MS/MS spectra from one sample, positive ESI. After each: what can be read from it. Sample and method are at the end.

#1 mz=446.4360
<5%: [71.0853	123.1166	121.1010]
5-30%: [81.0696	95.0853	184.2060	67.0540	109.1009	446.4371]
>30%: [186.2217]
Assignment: The ion is C30H56NO+. Confidence 0.91. RT = 13.4 min.
Peaks:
  446.4371 C30H56NO+ (precursor)
  186.2217 C12H28N+
  184.2060 C12H26N+
  123.1166 C9H15+
  121.1010 C9H13+
  109.1009 C8H13+
  95.0853 C7H11+
  81.0696 C6H9+
  71.0853 C5H11+
  67.0540 C5H7+

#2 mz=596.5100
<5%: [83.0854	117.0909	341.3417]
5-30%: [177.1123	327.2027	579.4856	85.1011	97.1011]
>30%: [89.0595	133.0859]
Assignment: Ion C32H70NO8+, likely [M+NH4]+ of C32H66O8; structure open. Class: Organooxygen compounds. Confidence 0.96. RT = 13.0 min.
Peaks:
  117.0909 C6H13O2+
  97.1011 C7H13+
  85.1011 C6H13+
  83.0854 C6H11+
Structure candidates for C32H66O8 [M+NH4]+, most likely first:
  CCCCCCCCCCCCCCCCCCOCCOCCOCCOCCOCCOCCOCCO, p=51%
  none of these, p=49%

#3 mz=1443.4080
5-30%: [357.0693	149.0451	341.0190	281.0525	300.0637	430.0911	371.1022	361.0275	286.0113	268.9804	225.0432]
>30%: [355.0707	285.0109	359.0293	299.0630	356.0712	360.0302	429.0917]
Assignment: Not annotated. RT = 13.3 min

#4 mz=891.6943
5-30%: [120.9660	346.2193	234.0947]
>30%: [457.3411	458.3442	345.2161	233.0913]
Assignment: The ion is C48H102NaO8P2+. Confidence 0.99. RT = 13.1 min.
Peaks:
  457.3411 C24H51NaO4P+
  345.2161 C16H35NaO4P+
  233.0913 C8H19NaO4P+

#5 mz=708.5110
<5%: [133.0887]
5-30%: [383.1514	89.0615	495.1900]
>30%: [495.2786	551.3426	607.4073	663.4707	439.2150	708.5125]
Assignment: Unassigned. RT = 13.1 min

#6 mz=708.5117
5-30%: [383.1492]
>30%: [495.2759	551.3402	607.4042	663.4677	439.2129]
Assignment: No confident match or formula. RT = 13.2 min

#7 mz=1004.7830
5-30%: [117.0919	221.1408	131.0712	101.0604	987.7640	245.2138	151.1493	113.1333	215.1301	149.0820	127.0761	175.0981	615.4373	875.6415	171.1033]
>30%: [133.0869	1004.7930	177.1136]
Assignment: No confident match or formula. RT = 13.3 min

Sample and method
Sample origin: Burkholderia
Mass spectrometer: Orbitrap ID-X
Medium: M9
Method: Orbitrap ID-X LC-MS/MS
Extract: methanol pellet extraction
Study: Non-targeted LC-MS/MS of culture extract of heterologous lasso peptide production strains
